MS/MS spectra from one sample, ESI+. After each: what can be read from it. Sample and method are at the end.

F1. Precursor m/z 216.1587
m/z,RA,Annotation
69.0702,33,C5H9+
135.1163,170,C10H15+
152.1428,122,C10H18N+
153.1267,156,C10H17O+
163.1111,41,C11H15O+
170.1532,119,C10H20NO+
180.1375,104,C11H18NO+
181.1215,35,C11H17O2+
198.1481,999,C11H20NO2+
199.1321,36,C11H19O3+
ID: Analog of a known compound (CCCC(C)CC(CN)CC(=O)O); mass difference +27.9949, +CO. (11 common, 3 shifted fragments) Ion C11H22NO3+, neutral C11H21NO3. The formula is firmer than the structure. It comes off at 12.3 min.

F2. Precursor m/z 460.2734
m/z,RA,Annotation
54.9191,34,
73.0287,967,C3H5O2+
87.0440,45,C4H7O2+
89.0598,999,C4H9O2+
117.0546,44,C5H9O3+
133.0856,669,C6H13O3+
177.1120,84,C8H17O4+
205.1064,59,C9H17O5+
415.9783,37,
ID: C19H42NO11+; most likely C19H38O11 as [M+NH4]+. No structure assigned. Likely class: Carboxylic acids and derivatives. (p = 0.96). It comes off at 10.5 min.
Possible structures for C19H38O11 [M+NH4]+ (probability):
- 21% O=COCCOCCOCCOCCOCCOCCOCCOCCOCCO (in silico)
- 79% other

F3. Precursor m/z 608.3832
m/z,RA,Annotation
73.0652,22,
87.0442,118,C4H7O2+
89.0599,999,C4H9O2+
131.0700,34,
133.0854,553,C6H13O3+
177.1116,86,C8H17O4+
ID: Best structure, with high confidence: HO-PEG13-OH, OCCOCCOCCOCCOCCOCCOCCOCCOCCOCCOCCOCCOCCO (C26H54O14, [M+NH4]+). Likely class: Organooxygen compounds. (p = 0.97). It comes off at 10.4 min.
Possible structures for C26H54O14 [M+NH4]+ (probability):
- 97% HO-PEG13-OH, OCCOCCOCCOCCOCCOCCOCCOCCOCCOCCOCCOCCOCCO
- 3% other

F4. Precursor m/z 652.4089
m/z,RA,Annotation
87.0442,157,C4H7O2+
89.0599,999,C4H9O2+
131.0698,32,C6H11O3+
133.0854,499,C6H13O3+
177.1115,79,C8H17O4+
ID: Level 3: C28H58O15 | [M+NH4]+ | HO-PEG14-OH or isomer | OCCOCCOCCOCCOCCOCCOCCOCCOCCOCCOCCOCCOCCOCCO. It comes off at 10.6 min.

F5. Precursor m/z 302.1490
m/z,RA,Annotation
70.0656,152,
114.0547,185,
116.0704,226,
130.0647,123,
132.0803,133,C9H10N+
144.0802,158,C10H10N+
159.0911,999,C10H11N2+
170.0594,310,C11H8NO+
172.0755,65,
285.1223,529,C16H17N2O3+
ID: Tentative: trp-pro (C16H19N3O3, [M+H]+), NC(Cc1c[nH]c2ccccc12)C(=O)N1CCCC1C(=O)O, or a close isomer. Compound class: Organic acids and derivatives / Carboxylic acids and derivatives. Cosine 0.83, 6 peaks. It comes off at 10.0 min.

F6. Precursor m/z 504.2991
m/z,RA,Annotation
51.9622,23,
62.0424,23,
73.0288,999,C3H5O2+
87.0443,32,
89.0599,813,C4H9O2+
132.1053,26,
133.0855,586,C6H13O3+
139.9205,32,
177.1118,32,
205.1066,42,C9H17O5+
ID: C21H46NO12+; most likely C21H42O12 as [M+NH4]+. No structure assigned. Likely class: Carboxylic acids and derivatives. (p = 0.93). It comes off at 10.7 min.

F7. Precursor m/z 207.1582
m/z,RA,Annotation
55.0548,112,C4H7+
57.0705,191,C4H9+
73.0652,59,C4H9O+
83.0858,58,C6H11+
89.0599,999,C4H9O2+
101.0961,156,C6H13O+
107.0703,36,
133.0854,122,C6H13O3+
145.1217,30,
151.0959,75,C6H15O4+
ID: Composition C10H23O4+; not identified further. Likely class: Organooxygen compounds. (p = 1.00). It comes off at 11.7 min.

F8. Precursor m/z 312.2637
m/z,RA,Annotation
58.0657,346,C3H8N+
74.0967,27,C4H12N+
84.0810,141,C5H10N+
123.1166,249,C9H15+
140.1433,17,C9H18N+
156.1013,62,C8H14NO2+
173.1278,113,C8H17N2O2+
239.1745,237,C13H23N2O2+
295.2374,115,C17H31N2O2+
312.2632,999,C17H34N3O2+ precursor
ID: C17H34N3O2+; most likely C17H33N3O2 as [M+H]+. No structure assigned. Likely class: Fatty Acyls. (p = 0.99). It comes off at 8.7 min.
Possible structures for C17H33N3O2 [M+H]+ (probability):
- 19% CC1(C)CC(NC(=O)CCCCCCC(N)=O)CC(C)(C)N1 (in silico)
- 81% other

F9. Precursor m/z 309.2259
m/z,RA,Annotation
57.0340,120,C3H5O+
59.0497,999,C3H7O+
117.0908,161,C6H13O2+
286.0484,44,
ID: C15H33O6+; most likely C15H32O6 as [M+H]+. No structure assigned. Likely class: Organooxygen compounds. (p = 1.00). It comes off at 11.9 min.
Possible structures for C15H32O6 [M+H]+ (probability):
- 28% PPG (5), CC(O)COC(C)COC(C)COC(C)COC(C)CO
- 8% CC(O)COCC(C)OC(C)COCC(C)OC(C)CO
- 4% CC(O)COC(C)COCC(C)OCC(C)OCC(C)O
- 3% OCCCOCCCOCCCOCCCOCCCO
- 57% other

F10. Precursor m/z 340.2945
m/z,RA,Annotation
58.0657,275,C3H8N+
84.0809,180,C5H10N+
123.1165,212,C9H15+
140.1429,17,C9H18N+
180.7879,8,
184.1326,96,C10H18NO2+
201.1585,93,C10H21N2O2+
267.2055,244,C15H27N2O2+
323.2681,114,C19H35N2O2+
340.2944,999,C19H38N3O2+ precursor
ID: C19H38N3O2+; most likely C19H37N3O2 as [M+H]+. No structure assigned. (p = 0.99). It comes off at 10.0 min.
Possible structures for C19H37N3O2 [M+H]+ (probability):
- 17% CC1(C)CC(NC(=O)CCCCCCCCC(N)=O)CC(C)(C)N1 (in silico)
- 83% other

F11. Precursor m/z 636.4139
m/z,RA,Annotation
87.0442,116,C4H7O2+
89.0599,999,C4H9O2+
131.0701,38,
133.0854,519,C6H13O3+
177.1112,86,C8H17O4+
ID: C28H62NO14+; most likely C28H58O14 as [M+NH4]+. No structure assigned. Likely class: Organooxygen compounds. (p = 0.94). It comes off at 10.4 min.
Possible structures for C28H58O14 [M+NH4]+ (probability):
- 19% CCOCCOCCOCCOCCOCCOCCOCCOCCOCCOCCOCCOCCOCCO
- 13% OCCOCCOCCOCCOCCOCCOCCCCOCCOCCOCCOCCOCCOCCO (in silico)
- 68% other

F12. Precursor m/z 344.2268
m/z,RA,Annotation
74.0966,43,
89.0598,999,C4H9O2+
133.0854,681,C6H13O3+
154.0415,27,
177.1115,128,C8H17O4+
324.9401,26,
ID: Best structure, with high confidence: heptaethylene glycol, OCCOCCOCCOCCOCCOCCOCCO (C14H30O8, [M+NH4]+). Likely class: Organooxygen compounds. (p = 0.94). It comes off at 9.3 min.
Possible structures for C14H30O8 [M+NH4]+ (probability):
- 94% heptaethylene glycol, OCCOCCOCCOCCOCCOCCOCCO
- 6% other

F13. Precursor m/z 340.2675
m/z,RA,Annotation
67.9159,105,
89.0599,999,C4H9O2+
101.0960,196,C6H13O+
133.0854,565,C6H13O3+
145.1219,230,C8H17O2+
177.1103,67,
239.1483,78,C10H23O6+
288.1684,77,
295.2107,254,C14H31O6+
323.2036,288,
ID: C16H38NO6+; most likely C16H34O6 as [M+NH4]+. No structure assigned. Likely class: Organooxygen compounds. (p = 0.95). It comes off at 12.3 min.
Possible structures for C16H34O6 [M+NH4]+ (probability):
- 8% CCCCOCCOCCOCCOCCOCCOCC
- 8% 2-[2-[2-[2-(2-hexoxyethoxy)ethoxy]ethoxy]ethoxy]ethanol, CCCCCCOCCOCCOCCOCCOCCO
- 84% other

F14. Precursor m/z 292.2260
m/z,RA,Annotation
58.0657,20,C3H8N+
91.0543,201,C7H7+
111.0069,10,
200.1637,179,C11H22NO2+
203.1564,10,
248.0497,10,
292.2258,999,C18H30NO2+ precursor
ID: C18H30NO2+; most likely C18H30NO2 as [M]+. No structure assigned. Likely class: Benzene and substituted derivatives. (p = 0.92). It comes off at 12.2 min.
Possible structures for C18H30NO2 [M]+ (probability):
- 13% C[N+](C)(CCCCCCCCC(=O)O)Cc1ccccc1 (in silico)
- 87% other

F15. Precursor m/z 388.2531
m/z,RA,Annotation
87.0441,37,
89.0599,999,C4H9O2+
133.0855,675,C6H13O3+
177.1115,118,C8H17O4+
371.2274,28,
ID: Best structure, with high confidence: Octaethylene glycol, OCCOCCOCCOCCOCCOCCOCCOCCO (C16H34O9, [M+NH4]+). Likely class: Organooxygen compounds. (p = 0.91). It comes off at 9.5 min.
Possible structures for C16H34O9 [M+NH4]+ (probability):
- 91% Octaethylene glycol, OCCOCCOCCOCCOCCOCCOCCOCCO
- 9% other

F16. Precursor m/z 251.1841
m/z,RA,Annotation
55.0548,65,C4H7+
57.0704,109,C4H9+
59.0497,174,C3H7O+
83.0859,44,C6H11+
89.0599,999,C4H9O2+
98.9842,190,
101.0961,161,C6H13O+
133.0854,240,C6H13O3+
145.1217,75,C8H17O2+
195.1217,42,C8H19O5+
ID: Composition C12H27O5+; not identified further. Likely class: Organooxygen compounds. (p = 1.00). It comes off at 12.1 min.

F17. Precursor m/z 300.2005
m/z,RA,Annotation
74.0967,168,
89.0598,999,C4H9O2+
133.0854,705,C6H13O3+
177.1111,166,
190.0444,21,
195.1216,34,
197.8901,30,
239.1481,22,
253.8801,88,
283.1740,155,C12H27O7+
ID: Best structure, with high confidence: Hexaethylene glycol, OCCOCCOCCOCCOCCOCCO (C12H26O7, [M+NH4]+). Likely class: Organooxygen compounds. (p = 0.92). It comes off at 8.9 min.
Possible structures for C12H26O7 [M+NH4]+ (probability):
- 92% Hexaethylene glycol, OCCOCCOCCOCCOCCOCCO
- 8% other

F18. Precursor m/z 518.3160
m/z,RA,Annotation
87.0442,226,C4H7O2+
89.0598,737,C4H9O2+
103.0389,999,C4H7O3+
131.0703,98,C6H11O3+
133.0854,595,C6H13O3+
147.0649,83,C6H11O4+
177.1118,50,C8H17O4+
177.8608,45,
209.9640,45,
416.1205,45,
ID: C22H48NO12+; most likely C22H44O12 as [M+NH4]+. No structure assigned. Likely class: Carboxylic acids and derivatives. (p = 0.92). It comes off at 10.1 min.
Possible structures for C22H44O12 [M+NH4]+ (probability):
- 20% CCOC(=O)COCCOCCOCCOCCOCCOCCOCCOCCOCCO (in silico)
- 3% COC(=O)CCOCCOCCOCCOCCOCCOCCOCCOCCOCCO
- 77% other

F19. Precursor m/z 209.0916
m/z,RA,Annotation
74.0238,78,C2H4NO2+
94.0652,999,C6H8N+
99.0076,74,C4H3O3+
120.0441,221,C7H6NO+
136.0751,445,C8H10NO+
146.0593,486,C9H8NO+
150.0546,274,C8H8NO2+
163.0857,143,C9H11N2O+
174.0545,313,C10H8NO2+
192.0645,824,C10H10NO3+
ID: Putatively Kynurenine (C10H12N2O3, [M+H]+): Nc1ccccc1C(=O)CC(N)C(=O)O. Class: Organooxygen compounds. It comes off at 7.2 min.

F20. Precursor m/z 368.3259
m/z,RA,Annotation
58.0657,261,C3H8N+
84.0810,209,C5H10N+
123.1166,212,C9H15+
123.9672,19,
212.1635,126,C12H22NO2+
229.1901,104,C12H25N2O2+
295.2375,156,C17H31N2O2+
331.8842,17,
351.2979,97,
368.3255,999,C21H42N3O2+ precursor
ID: C21H42N3O2+; most likely C21H41N3O2 as [M+H]+. No structure assigned. (p = 0.99). It comes off at 11.4 min.

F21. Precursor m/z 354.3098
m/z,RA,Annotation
58.0656,245,C3H8N+
84.0810,192,C5H10N+
123.1165,210,C9H15+
198.1483,97,C11H20NO2+
215.1745,117,C11H23N2O2+
281.2205,230,
308.8972,24,
337.2847,96,C20H37N2O2+
337.6715,12,
354.3100,999,C20H40N3O2+ precursor
ID: C20H40N3O2+; most likely C20H39N3O2 as [M+H]+. No structure assigned. Likely class: Fatty Acyls. (p = 0.99). It comes off at 10.6 min.
Possible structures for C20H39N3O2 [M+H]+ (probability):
- 20% CC1(C)CC(NC(=O)CCCCCCCCCC(N)=O)CC(C)(C)N1 (in silico)
- 80% other

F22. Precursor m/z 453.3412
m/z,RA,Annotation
100.1119,56,C6H14N+
209.1639,149,C12H21N2O+
210.1479,138,C12H20NO2+
226.1903,77,C12H24N3O+
326.2786,52,C18H36N3O2+
335.2434,14,
336.2265,126,C18H30N3O3+
417.3204,24,C24H41N4O2+
435.3311,491,C24H43N4O3+
453.3416,999,C24H45N4O4+ precursor
ID: Composition C24H45N4O4+; not identified further. Likely class: Lactams. (p = 1.00). It comes off at 10.4 min.

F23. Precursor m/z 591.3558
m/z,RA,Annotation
87.0443,123,C4H7O2+
89.0598,999,C4H9O2+
133.0854,393,C6H13O3+
177.1114,32,C8H17O4+
ID: [M+H]+ of C26H54O14. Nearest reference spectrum HO-PEG13-OH, OCCOCCOCCOCCOCCOCCOCCOCCOCCOCCOCCOCCOCCO; the fit is partial, so an isomer is as likely. It comes off at 10.4 min.

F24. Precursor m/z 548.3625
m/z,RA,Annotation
87.0441,95,C4H7O2+
89.0598,999,C4H9O2+
133.0854,581,C6H13O3+
177.1116,113,C8H17O4+
ID: C24H54NO12+; most likely C24H50O12 as [M+NH4]+. No structure assigned. Likely class: Organooxygen compounds. (p = 0.94). It comes off at 10.1 min.
Possible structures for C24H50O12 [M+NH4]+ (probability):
- 13% CCOCCOCCOCCOCCOCCOCCOCCOCCOCCOCCOCCO (in silico)
- 87% other

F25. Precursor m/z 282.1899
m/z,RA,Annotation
57.0705,70,C4H9+
59.0496,378,C3H7O+
87.0441,198,C4H7O2+
89.0599,603,C4H9O2+
101.0962,92,C6H13O+
103.0388,999,C4H7O3+
103.0755,387,C5H11O2+
145.1219,393,C8H17O2+
147.1011,529,C7H15O3+
163.0957,541,C7H15O4+
ID: C12H28NO6+; most likely C12H24O6 as [M+NH4]+. No structure assigned. Likely class: Carboxylic acids and derivatives. (p = 0.97). It comes off at 12.4 min.
Possible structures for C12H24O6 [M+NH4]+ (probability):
- 51% 2-[2-[2-(2-butoxyethoxy)ethoxy]ethoxy]acetic acid, CCCCOCCOCCOCCOCC(=O)O
- 49% other

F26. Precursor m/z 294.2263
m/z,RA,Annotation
59.0497,327,C3H7O+
97.0644,81,C6H9O+
115.0751,999,C6H11O2+
117.0910,56,C6H13O2+
208.8823,82,
226.8919,44,
244.7303,53,
252.9730,203,
253.8810,49,
270.8380,64,
ID: C14H32NO5+; most likely C14H28O5 as [M+NH4]+. No structure assigned. (p = 0.93). It comes off at 10.7 min.

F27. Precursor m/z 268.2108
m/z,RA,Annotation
57.0705,73,C4H9+
83.0859,59,C6H11+
89.0599,999,C4H9O2+
101.0961,167,C6H13O+
133.0854,332,C6H13O3+
145.1216,178,C8H17O2+
177.1123,96,
195.1217,175,C8H19O5+
245.0456,102,
251.1848,209,C12H27O5+
ID: Best structure, with high confidence: Tetraethyleneglycol monobutyl ether, CCCCOCCOCCOCCOCCO (C12H26O5, [M+NH4]+). Likely class: Organooxygen compounds. (p = 0.91). It comes off at 12.0 min.
Possible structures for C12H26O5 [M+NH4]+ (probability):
- 91% Tetraethyleneglycol monobutyl ether, CCCCOCCOCCOCCOCCO
- 9% other

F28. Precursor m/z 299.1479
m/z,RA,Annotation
61.0289,53,C2H5O2+
69.0340,824,C4H5O+
83.0494,168,C5H7O+
85.0284,180,C4H5O2+
103.0390,87,C4H7O3+
107.0855,323,C8H11+
111.0440,230,C6H7O2+
129.0543,366,C6H9O3+
135.0800,999,C9H11O+
147.0648,174,C6H11O4+
ID: C15H23O6+; most likely C15H22O6 as [M+H]+. No structure assigned. (p = 0.98). It comes off at 11.3 min.
Possible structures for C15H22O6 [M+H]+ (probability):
- 14% Cc1ccc(C2OCC(O)C(C(O)C(O)CO)O2)cc1C
- 11% Cc1ccc(C2OC(CO)C(O)C(C(O)CO)O2)cc1C
- 5% Cc1ccc(C2OCC(O)C(C(O)C(O)CO)O2)c(C)c1
- 70% other

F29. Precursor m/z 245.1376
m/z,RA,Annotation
57.0340,67,C3H5O+
83.0857,65,C6H11+
97.1012,506,C7H13+
107.0856,128,C8H11+
125.0958,999,C8H13O+
171.1016,173,C9H15O3+
189.1113,868,C9H17O4+
221.9302,218,
227.1274,202,C12H19O4+
245.1368,516,C12H21O5+ precursor
ID: Composition C12H21O5+; not identified further. (p = 0.98). It comes off at 11.3 min.

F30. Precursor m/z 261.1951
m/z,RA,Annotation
58.0657,375,C3H8N+
86.0604,20,
105.0335,67,C7H5O+
120.0805,67,C8H10N+
123.1165,247,C9H15+
155.9738,14,
188.1064,496,C12H14NO+
237.9079,58,
244.1689,173,C16H22NO+
261.1951,999,C16H25N2O+ precursor
ID: Composition C16H25N2O+; not identified further. Likely class: Benzene and substituted derivatives. (p = 1.00). It comes off at 10.0 min.

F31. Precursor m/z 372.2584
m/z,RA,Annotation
89.0599,999,C4H9O2+
133.0855,875,C6H13O3+
177.1117,190,C8H17O4+
239.1482,21,
283.1743,25,
327.2001,130,C14H31O8+
ID: C16H38NO8+; most likely C16H34O8 as [M+NH4]+. No structure assigned. Likely class: Organooxygen compounds. (p = 0.94). It comes off at 9.3 min.
Possible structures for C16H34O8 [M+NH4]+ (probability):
- 20% CCOCCOCCOCCOCCOCCOCCOCCO
- 80% other

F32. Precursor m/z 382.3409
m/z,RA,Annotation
58.0657,326,C3H8N+
74.0967,22,C4H12N+
84.0809,205,C5H10N+
123.1165,234,C9H15+
140.1426,21,C9H18N+
226.1788,249,C13H24NO2+
243.2061,116,C13H27N2O2+
309.2515,159,
365.3156,118,C22H41N2O2+
382.3411,999,C22H44N3O2+ precursor
ID: C22H44N3O2+; most likely C22H43N3O2 as [M+H]+. No structure assigned. Likely class: Fatty Acyls. (p = 0.99). It comes off at 12.2 min.

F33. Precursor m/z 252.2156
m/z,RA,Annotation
57.0340,101,C3H5O+
59.0497,999,C3H7O+
60.0531,301,
73.0652,898,C4H9O+
98.9842,124,
117.0910,171,C6H13O2+
118.0943,24,
131.1062,346,C7H15O2+
207.1591,111,C10H23O4+
225.1144,24,
ID: C12H30NO4+; most likely C12H26O4 as [M+NH4]+. No structure assigned. Likely class: Organooxygen compounds. (p = 0.93). It comes off at 10.4 min.

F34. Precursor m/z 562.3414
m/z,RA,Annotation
87.0442,372,C4H7O2+
89.0598,872,C4H9O2+
103.0389,999,C4H7O3+
131.0695,54,C6H11O3+
133.0855,502,C6H13O3+
147.1294,55,
175.0946,61,
177.1116,122,C8H17O4+
279.2018,60,
364.0341,61,
ID: C24H52NO13+; most likely C24H48O13 as [M+NH4]+. No structure assigned. Likely class: Carboxylic acids and derivatives. (p = 0.98). It comes off at 10.2 min.
Possible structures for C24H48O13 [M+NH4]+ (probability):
- 19% CCOC(=O)COCCOCCOCCOCCOCCOCCOCCOCCOCCOCCO (in silico)
- 3% COC(=O)CCOCCOCCOCCOCCOCCOCCOCCOCCOCCOCCO
- 78% other

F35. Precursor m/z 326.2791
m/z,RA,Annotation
58.0657,271,C3H8N+
84.0809,164,C5H10N+
98.9842,56,
123.1165,235,C9H15+
140.1425,26,C9H18N+
170.1168,79,C9H16NO2+
187.1433,108,C9H19N2O2+
253.1900,248,C14H25N2O2+
309.2524,115,C18H33N2O2+
326.2788,999,C18H36N3O2+ precursor
ID: C18H36N3O2+; most likely C18H35N3O2 as [M+H]+. No structure assigned. Likely class: Fatty Acyls. (p = 0.99). It comes off at 9.3 min.
Possible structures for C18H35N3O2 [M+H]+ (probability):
- 19% CC1(C)CC(NC(=O)CCCCCCCC(N)=O)CC(C)(C)N1 (in silico)
- 81% other

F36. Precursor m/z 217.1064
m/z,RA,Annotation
57.0705,54,C4H9+
71.0859,73,C5H11+
89.0600,156,C4H9O2+
101.0598,55,C5H9O2+
111.0439,472,C6H7O2+
129.0547,155,C6H9O3+
155.0696,965,C8H11O3+
173.0800,999,C8H13O4+
199.0966,104,C10H15O4+
217.1061,936,C10H17O5+ precursor
ID: C10H17O5+; most likely C10H16O5 as [M+H]+. No structure assigned. (p = 0.76). It comes off at 11.0 min.
Possible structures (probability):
- 29% Lactone G (AA-DEG), O=C1CCCCC(=O)OCCOCCO1 as [M+H]+
- 5% bis(2-hydroxyethyl) hexanedioate, O=C(CCCCC(=O)OCCO)OCCO as [M+H-H2O]+
- 66% other

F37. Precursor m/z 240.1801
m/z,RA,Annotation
89.0597,614,C4H9O2+
115.8466,54,
122.8909,71,
133.0851,387,
149.0144,50,
177.1119,80,C8H17O4+
195.1219,999,C8H19O5+
216.9163,45,
217.0153,63,
ID: C10H26NO5+; most likely C10H22O5 as [M+NH4]+. No structure assigned. Likely class: Organooxygen compounds. (p = 0.94). It comes off at 8.7 min.
Possible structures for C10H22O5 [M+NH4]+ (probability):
- 58% 3,6,9,12-Tetraoxatetradecan-1-ol, CCOCCOCCOCCOCCO
- 42% other

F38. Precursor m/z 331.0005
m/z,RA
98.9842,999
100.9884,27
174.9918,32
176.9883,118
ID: No confident match or formula. It comes off at 12.1 min.

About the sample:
Organism or sample type: Erythrobacter vulgaris
MS platform: Q Exactive Plus
Study design: Metabolite extracts of marine bacterial isolates from the Wadden Sea were submitted as reference data for microbeMASST. Each run is a different bacterial isolate, with no treatment comparison.
Preparation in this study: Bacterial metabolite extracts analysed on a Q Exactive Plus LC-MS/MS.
Setting: Wadden Sea isolate
Material: bacterial metabolite extract
Data set: microbeMASST submission MPI Bremen
Tags: Bacteria, Metabolite extract
